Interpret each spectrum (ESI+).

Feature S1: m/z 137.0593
[(137.0597 999) = precursor,(109.0648 190) = C7H9O+ loss of CO,(128.9508 160),(81.0700 159) = C6H9+ loss of C2O2,(55.9349 101),(91.0542 39) = C7H7+ loss of CH2O2,(79.0546 29) = C6H7+ loss of C2H2O2,(87.1180 17),(133.1682 17),(67.0546 17) = C5H7+ loss of C3H2O2]
Annotation?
Ion formula C8H9O2+; adduct and structure open. RT 3.9 min.

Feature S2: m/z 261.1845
[(215.1796 999) = C16H23+ loss of CH2O2,(159.1170 398) = C12H15+,(261.1844 378) = precursor,(133.1013 233) = C10H13+,(147.1170 129) = C11H15+,(81.0700 118) = C6H9+,(179.1070 108) = C11H15O2+ loss of C6H10,(83.0858 94) = C6H11+,(243.1752 92) = C17H23O+ loss of H2O,(151.1120 87) = C10H15O+]
Identity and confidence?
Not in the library, but it fragments like (5xi,9xi,13alpha)-Pimara-7,15-dien-18-oic acid (C=CC1(C)CCC2C(=CCC3C(C)(C(=O)O)CCCC23C)C1) offset by -42.0470 = -C3H6. So [M+H]+ of C17H24O2. Treat the relationship as a lead only. RT 3.8 min.

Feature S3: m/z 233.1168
[(137.0597 999) = C8H9O2+ loss of C6H8O,(233.1172 566) = precursor,(215.1070 499) = C14H15O2+ loss of H2O,(189.0906 424) = C12H13O2+ loss of C2H4O,(81.0700 241) = C6H9+,(97.0646 136) = C6H9O+,(215.1798 125),(191.1070 122) = C12H15O2+ loss of C2H2O,(56.9653 110),(109.0648 108) = C7H9O+]
Which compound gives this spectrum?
Ion formula C14H17O3+; adduct and structure open. RT 3.9 min.

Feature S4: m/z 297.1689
[(233.1536 999) = C15H21O2+ loss of CH2O2 + H2O,(215.1432 188) = C15H19O+ loss of CH6O4,(121.1012 183) = C9H13+,(251.1609 162),(197.1321 143) = C15H17+,(95.0856 103) = C7H11+,(173.1325 89) = C13H17+,(145.1009 85) = C11H13+,(170.0813 80),(234.1567 75)]
What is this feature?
Ion C16H25O5+, likely [M+H]+ of C16H24O5; structure open. RT 3.8 min.

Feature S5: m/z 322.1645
[(196.0968 999) = C10H14NO3+,(154.0863 973) = C8H12NO2+,(244.1333 939) = C15H18NO2+ loss of C2H6O3,(208.0968 809) = C11H14NO3+,(304.1539 715) = C17H22NO4+ loss of H2O,(166.0864 563) = C9H12NO2+,(262.1438 406) = C15H20NO3+ loss of C2H4O2,(286.1436 386) = C17H20NO3+ loss of 2 H2O,(245.1168 259) = C15H17O3+ loss of C2H7NO2,(280.1538 251) = C15H22NO4+ loss of C2H2O]
Annotation?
Ion C17H24NO5+, likely [M+H]+ of C17H23NO5; structure open. RT 3.8 min.

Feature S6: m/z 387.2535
[(351.2322 999) = C24H31O2+ loss of 2 H2O,(369.2429 894) = C24H33O3+ loss of H2O,(95.0855 385) = C7H11+,(387.2550 374) = precursor,(333.2217 328) = C24H29O+ loss of 3 H2O,(323.2366 219) = C23H31O+ loss of CH2O2 + H2O,(157.1013 184) = C12H13+,(81.0700 179) = C6H9+,(208.0967 172),(341.2478 170)]
Annotation?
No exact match. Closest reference: Gitoxigenin, CC12CCC(O)CC1CCC1C2CCC2(C)C(C3=CC(=O)OC3)C(O)CC12O ([M+H-H2O]+ 373.2373), shifted by +14.0157 (+CH2). That gives C24H35O4+. The formula is firmer than the structure. RT 3.6 min.

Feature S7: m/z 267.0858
[(105.0335 999) = C7H5O+,(205.1094 178),(69.0337 90) = C4H5O+,(127.0387 87) = C6H7O3+,(119.0859 35),(84.0809 33),(95.0855 29),(145.1004 29),(56.9654 26),(243.1362 25)]
What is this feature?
Ion formula C13H15O6+; adduct and structure open. RT 3.6 min.

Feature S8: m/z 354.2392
[(291.1700 999) = C16H23N2O3+ loss of C2H9NO,(126.0914 957) = C7H12NO+,(166.0862 387) = C9H12NO2+,(309.1798 313) = C16H25N2O4+ loss of C2H7N,(83.0856 225) = C6H11+,(184.0967 200) = C9H14NO3+,(55.0547 112) = C4H7+,(134.0966 102) = C9H12N+,(139.0501 82) = C6H7N2O2+,(292.1726 72)]
Identity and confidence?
Ion formula C18H32N3O4+; adduct and structure open. RT 3.3 min.

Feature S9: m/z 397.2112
[(272.1278 999) = C16H18NO3+,(126.0914 164) = C7H12NO+,(83.0855 103) = C6H11+,(86.0965 94) = C5H12N+,(70.0654 87) = C4H8N+,(273.1288 47),(379.2628 41),(84.0807 39),(95.0853 38),(120.0809 33)]
What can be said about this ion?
Ion formula C21H30N2NaO4+; adduct and structure open. This ion alone may not settle the call. RT 3.4 min.

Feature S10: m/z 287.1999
[(241.1950 999) = C18H25+ loss of CH2O2,(287.2003 414) = precursor,(159.1170 217) = C12H15+,(269.1897 208) = C19H25O+ loss of H2O,(147.1168 184) = C11H15+,(119.0855 180) = C9H11+,(95.0856 168) = C7H11+,(185.1326 168) = C14H17+,(121.1012 160) = C9H13+,(145.1013 128) = C11H13+]
Best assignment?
Ion formula C19H27O2+; adduct and structure open. RT 3.8 min.

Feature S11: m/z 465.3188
[(429.3006 999) = C27H41O4+ loss of 2 H2O,(411.2901 585) = C27H39O3+ loss of 3 H2O,(393.2774 497) = C27H37O2+ loss of H8O4,(109.1012 472) = C8H13+,(81.0700 441) = C6H9+,(95.0856 318) = C7H11+,(121.1013 311) = C9H13+,(159.1173 280) = C12H15+,(447.3103 273) = C27H43O5+ loss of H2O,(107.0855 269) = C8H11+]
What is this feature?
Ion C27H45O6+, likely [M+H]+ of C27H44O6; structure open. RT 3.8 min.
Structure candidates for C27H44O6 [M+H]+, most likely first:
- Ecdysone, CC(C(O)CCC(C)(C)O)C1CCC2(O)C3=CC(=O)C4CC(O)C(O)CC4(C)C3CCC12C, p=0.11
- 2-Deoxy-20-hydroxyecdysone, CC(C)(O)CCC(O)C(C)(O)C1CCC2(O)C3=CC(=O)C4CC(O)CCC4(C)C3CCC12C, p=0.04
- something else, p=0.85

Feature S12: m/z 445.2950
[(427.2849 999) = C27H39O4+ loss of H2O,(409.2737 921) = C27H37O3+ loss of 2 H2O,(445.2996 383) = precursor,(363.2691 322) = C26H35O+ loss of CH6O4,(251.1793 296) = C19H23+,(95.0855 250) = C7H11+,(381.2801 244) = C26H37O2+ loss of CH2O2 + H2O,(113.0961 218),(81.0699 159) = C6H9+,(209.1318 158) = C16H17+]
What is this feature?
Level 3: related to the [M+H]+ ion of Dehydrocholic acid, CC(CCC(=O)O)C1CCC2C3C(=O)CC4CC(=O)CCC4(C)C3CC(=O)C12C, with +C3H6 (+42.0470 Da). So [M+H]+ of C27H40O5. The formula is firmer than the structure. RT 3.5 min.

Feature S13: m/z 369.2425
[(351.2320 999) = C24H31O2+ loss of H2O,(157.1013 977) = C12H13+,(209.1325 467) = C16H17+,(195.1168 259) = C15H15+,(183.1169 177) = C14H15+,(223.1482 175) = C17H19+,(197.1324 166) = C15H17+,(155.0855 161) = C12H11+,(237.1636 152) = C18H21+,(333.2210 144) = C24H29O+ loss of 2 H2O]
Identity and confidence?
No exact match. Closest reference: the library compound, CC(C=CC(=O)O)C1CCC2C3C(O)CC4CC(O)CCC4(C)C3CCC12C ([M+H-H2O]+ 373.2737), shifted by -4.0313 (-H4). Ion formula C24H33O3+. The scaffold is a hypothesis. RT 3.9 min.

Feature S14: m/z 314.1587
[(126.0914 999) = C7H12NO+,(83.0856 296) = C6H11+,(236.1278 173) = C13H18NO3+ loss of C2H6O3,(314.1601 121) = precursor,(296.1484 118) = C15H22NO5+ loss of H2O,(55.0548 109) = C4H7+,(215.1800 98),(278.1377 92) = C15H20NO4+ loss of 2 H2O,(250.1438 68) = C14H20NO3+ loss of CH2O2 + H2O,(196.1330 66) = C11H18NO2+]
Best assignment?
Ion formula C15H24NO6+; adduct and structure open. Class: Carboxylic acids and derivatives. RT 3.3 min.

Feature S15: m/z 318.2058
[(300.1952 999) = C19H26NO2+ loss of H2O,(318.2063 801) = precursor,(107.0491 103) = C7H7O+,(133.0649 103) = C9H9O+,(301.1984 99),(166.0863 96) = C9H12NO2+,(148.0759 76) = C9H10NO+,(282.1200 61),(194.0814 60) = C10H12NO3+,(283.1066 57)]
Annotation?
Ion formula C19H28NO3+; adduct and structure open. RT 3.3 min.

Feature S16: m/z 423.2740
[(369.2423 999) = C24H33O3+ loss of 3 H2O,(351.2320 717) = C24H31O2+ loss of H8O4,(387.2531 320) = C24H35O4+ loss of 2 H2O,(333.2213 209) = C24H29O+ loss of H10O5,(95.0855 171) = C7H11+,(370.2464 129),(405.2636 116),(323.2355 102) = C23H31O+,(145.1012 97) = C11H13+,(341.2479 86) = C23H33O2+ loss of CH6O4]
What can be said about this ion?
Level 3: related to the [M+H-H2O]+ ion of 3alpha,6beta,7beta,12alpha-Tetrahydroxy-5beta-cholan-24-oic Acid, CC(CCC(=O)O)C1CCC2C3C(O)C(O)C4CC(O)CCC4(C)C3CC(O)C12C, with +O (+15.9949 Da). Ion formula C24H39O6+. The link is tentative. RT 3.7 min.

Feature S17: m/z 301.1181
[(149.0598 999) = C9H9O2+,(107.0492 701) = C7H7O+,(134.0683 559),(133.0648 550) = C9H9O+,(173.0961 530) = C12H13O+,(108.0524 399),(147.0805 341) = C10H11O+,(241.0970 246) = C14H13N2O2+ loss of C2H4O2,(145.0646 188) = C10H9O+,(123.0442 154) = C7H7O2+]
Which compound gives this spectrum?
Ion formula C16H17N2O4+; adduct and structure open. RT 3.6 min.

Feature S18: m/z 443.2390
[(443.2399 999) = precursor,(425.2284 263) = C24H34NaO5+ loss of H2O,(109.1012 55) = C8H13+,(81.0700 49) = C6H9+,(107.0854 34) = C8H11+,(95.0856 32) = C7H11+,(371.2570 31),(121.1012 31) = C9H13+,(353.2473 30),(93.0700 29) = C7H9+]
Which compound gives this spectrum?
Ion C24H36NaO6+, likely [M+Na]+ of C24H36O6; structure open. RT 3.9 min.

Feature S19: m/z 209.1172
[(111.0441 999) = C6H7O2+ loss of C6H10O,(84.9598 599),(83.0493 524) = C5H7O+,(163.1118 477) = C11H15O+ loss of CH2O2,(111.0805 325) = C7H11O+ loss of C5H6O2,(153.1275 267) = C10H17O+ loss of C2O2,(191.1071 258) = C12H15O2+ loss of H2O,(81.0701 257) = C6H9+,(135.1170 256) = C10H15+ loss of C2H2O3,(181.1224 239) = C11H17O2+ loss of CO]
Identity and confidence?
Ion formula C12H17O3+; adduct and structure open. RT 3.5 min.

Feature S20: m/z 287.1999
[(121.0648 999) = C8H9O+,(241.1950 481) = C18H25+ loss of CH2O2,(138.0914 240),(107.0491 216) = C7H7O+,(122.0682 202),(287.1991 144) = precursor,(95.0858 111) = C7H11+,(119.0855 84) = C9H11+,(159.1169 81) = C12H15+,(185.1328 80) = C14H17+]
Which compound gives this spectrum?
Ion formula C19H27O2+; adduct and structure open. RT 3.3 min.

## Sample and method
Sample origin: Rattus norvegicus
Mass spectrometer: maXis
Material: feces
Method: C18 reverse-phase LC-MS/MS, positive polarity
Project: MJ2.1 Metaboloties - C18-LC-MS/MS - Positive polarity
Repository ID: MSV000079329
